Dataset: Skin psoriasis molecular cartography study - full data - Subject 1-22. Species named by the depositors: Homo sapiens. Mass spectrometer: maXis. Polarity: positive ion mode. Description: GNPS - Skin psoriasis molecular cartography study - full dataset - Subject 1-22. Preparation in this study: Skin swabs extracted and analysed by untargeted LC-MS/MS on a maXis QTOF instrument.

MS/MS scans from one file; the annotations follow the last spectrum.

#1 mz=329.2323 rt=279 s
strong (>30%): 157.1217 [C9H17O2+] 211.1314 [C12H19O3+] 293.2097 [C18H29O3+ (loss of 2 H2O)] 311.2229 [C18H31O4+ (loss of H2O)]
medium (5-30%): 97.0995 99.0816 [C6H11O+] 109.1027 111.0835 121.1012 [C9H13+] 123.0791 [C8H11O+] 131.0825 139.1120 [C9H15O+] 149.0614 149.0938 151.1119 [C10H15O+] 155.1146 167.1065 [C10H15O2+] 173.0941 173.1176 [C9H17O3+] 195.1355 203.1275 [C10H19O4+] 227.1288 [C12H19O4+] 237.1886 275.1981 [C18H27O2+ (loss of 3 H2O)] 276.2059 295.2238 327.2150 327.2630
#2 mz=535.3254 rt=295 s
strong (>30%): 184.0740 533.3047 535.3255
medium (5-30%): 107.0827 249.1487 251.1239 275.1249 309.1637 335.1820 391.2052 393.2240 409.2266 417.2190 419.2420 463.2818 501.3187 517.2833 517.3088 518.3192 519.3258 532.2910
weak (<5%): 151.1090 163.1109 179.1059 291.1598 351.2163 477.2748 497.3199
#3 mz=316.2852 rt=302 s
strong (>30%): 149.0592 280.2639 [C18H34NO+ (loss of 2 H2O)]
medium (5-30%): 95.0859 [C7H11+] 97.1003 [C7H13+] 98.0696 105.0330 116.1040 121.1002 [C9H13+] 123.0825 123.1222 128.0812 137.0947 150.0632 151.1138 214.2146 250.2544 [C17H32N+ (loss of CH6O3)] 261.2267 263.1992 278.2482 279.2303 281.2679 297.1436 297.2031 298.1501 298.2749 [C18H36NO2+ (loss of H2O)] 299.1715 299.2826 316.2874 [precursor]
#4 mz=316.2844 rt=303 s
strong (>30%): 149.0608 280.2645 [C18H34NO+ (loss of 2 H2O)]
medium (5-30%): 83.0862 [C6H11+] 94.0640 [C6H8N+] 95.0850 [C7H11+] 105.0298 155.1084 250.2526 [C17H32N+ (loss of CH6O3)] 262.2512 [C18H32N+ (loss of 3 H2O)] 263.2344 279.1893 281.2675 297.1497 298.2800 299.2762 316.2825 [precursor]
weak (<5%): 93.0751 105.0716 121.0986 183.0981 193.1634 251.2577 255.0845 261.1909 275.9626 297.1862 298.1531 298.1997
#5 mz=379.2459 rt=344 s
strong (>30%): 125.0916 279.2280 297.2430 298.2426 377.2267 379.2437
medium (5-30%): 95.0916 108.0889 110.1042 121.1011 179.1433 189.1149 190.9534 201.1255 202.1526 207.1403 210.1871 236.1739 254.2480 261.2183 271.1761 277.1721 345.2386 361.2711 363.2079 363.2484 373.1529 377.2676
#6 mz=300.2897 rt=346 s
strong (>30%): 282.2780 [C18H36NO+ (loss of H2O)] 300.2909 [precursor]
medium (5-30%): 83.0880 93.0701 [C7H9+] 99.0915 104.0686 105.0729 111.1069 113.1050 117.0554 117.1034 123.1180 125.0937 125.1130 157.1272 164.1085 169.1166 175.1485 195.1423 203.1466 206.1098 226.2148 [C14H28NO+ (loss of C4H10O)] 244.1766 263.2325 264.2703 [C18H34N+ (loss of 2 H2O)] 265.2603 283.2206 283.2831
#7 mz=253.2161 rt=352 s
strong (>30%): 111.1162 [C8H15+] 125.0960 [C8H13O+] 193.1976 217.1925 235.2071 [C16H27O+ (loss of H2O)] 253.2156 [precursor]
medium (5-30%): 83.0842 [C6H11+] 97.1007 [C7H13+] 99.0831 107.0854 [C8H11+] 109.0976 112.1264 113.0987 115.0741 [C6H11O2+] 120.0805 121.1010 [C9H13+] 123.0848 123.1145 125.1323 [C9H17+] 133.1023 [C10H13+] 152.1125 155.1134 161.1778 169.1694 177.1642 [C13H21+ (loss of C3H8O2)] 191.1762 193.0889 237.1033
#8 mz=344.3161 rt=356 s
strong (>30%): 163.0759 255.2315 [C16H31O2+ (loss of C4H11NO)] 282.2772 [C18H36NO+ (loss of C2H6O2)] 344.3178 [precursor]
medium (5-30%): 95.0840 105.0322 149.0613 226.2180 [C14H28NO+] 256.2366 283.2817 326.3110
weak (<5%): 83.0839 99.0802 [C6H11O+] 119.0846 149.1338 163.1317 164.0797 203.1810 207.1748 209.1544 246.1509 257.2380 263.2873 309.1730 325.2288 327.1914 328.2537 328.3191
#9 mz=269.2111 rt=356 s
strong (>30%): 90.0549 251.2000 [C16H27O2+ (loss of H2O)]
medium (5-30%): 99.0769 109.1003 [C8H13+] 117.0559 117.0897 [C6H13O2+] 125.0949 [C8H13O+] 127.1146 135.1170 [C10H15+] 137.0975 141.1245 147.0815 [C10H11O+] 151.1118 [C10H15O+] 153.0531 155.1068 [C9H15O2+] 161.1231 170.1317 175.1364 194.1094 205.1889 211.0373 211.1611 213.1736 223.2047 [C15H27O+ (loss of CH2O2)] 233.1887 [C16H25O+ (loss of 2 H2O)] 251.0882 253.1509 253.2118
#10 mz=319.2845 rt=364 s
strong (>30%): 89.0593 151.0963 [C6H15O4+] 319.2852 [precursor]
medium (5-30%): 85.1017 [C6H13+] 133.0851 152.1011 257.2482 [C16H33O2+ (loss of C2H6O2)]
weak (<5%): 81.0672 87.0474 90.0631 95.0870 99.1149 107.0697 108.0545 113.1313 123.1172 127.1466 134.0882 135.1179 169.0885 193.1609 217.1947 225.1637 235.2038 236.2058 239.1994 265.1385 277.2139
#11 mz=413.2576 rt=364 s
strong (>30%): 319.2841 [C18H39O4+ (loss of CH2O3S)]
medium (5-30%): 107.0715 151.0973 [C6H15O4+] 333.3000 [C19H41O4+ (loss of SO3)] 336.3090
weak (<5%): 89.0613 115.0741 125.0957 133.0865 134.0939 135.1163 142.0405 152.0977 189.1102 193.1372 257.1605 271.2637 277.2149 320.2901 320.3337 320.3907 333.1996 334.3069 395.2542 395.2865 397.2987 411.2624 413.2571 [precursor]
#12 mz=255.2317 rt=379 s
strong (>30%): 219.2107 [C16H27+ (loss of 2 H2O)] 237.2227 [C16H29O+ (loss of H2O)] 255.2310 [precursor]
medium (5-30%): 95.0833 97.0624 97.1060 99.1184 101.0586 [C5H9O2+] 109.1021 [C8H13+] 111.1169 [C8H15+] 115.0788 117.0589 121.0995 123.1149 125.0978 135.1143 137.1332 [C10H17+] 139.1113 [C9H15O+] 139.1488 [C10H19+] 149.1302 153.1293 157.1249 163.1461 167.1437 [C11H19O+ (loss of C5H12O)] 181.1559 185.1546 [C11H21O2+ (loss of C5H10)] 220.2206 238.2307

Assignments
1 (329.2323): Ion C18H33O5+, likely [M+H]+ of C18H32O5; structure open.
2 (535.3254): Not annotated.
3 (316.2852): The ion is C18H38NO3+.
4 (316.2844): The ion is C18H38NO3+.
Chance of each structure for C18H34O3 [M+NH4]+: FA 18:1+1O, CCCCCCCCC1OC1CCCCCCCC(=O)O, p=0.26; none of these, p=0.74
5 (379.2459): Not annotated.
6 (300.2897): The ion is C18H38NO2+.
7 (253.2161): The ion is C16H29O2+.
8 (344.3161): Ion C20H42NO3+, likely [M+H]+ of C20H41NO3; structure open.
9 (269.2111): The ion is C16H29O3+.
10 (319.2845): The ion is C18H39O4+. Likely class: Organooxygen compounds.
11 (413.2576): Ion C19H41O7S+, likely [M+H]+ of C19H40O7S; structure open. Likely class: Organic sulfuric acids and derivatives.
Chance of each structure for C19H40O7S [M+H]+: 2-[2-(2-tridecoxyethoxy)ethoxy]ethyl hydrogen sulfate, CCCCCCCCCCCCCOCCOCCOCCOS(=O)(=O)O, p=0.48; none of these, p=0.52
12 (255.2317): The ion is C16H31O2+.
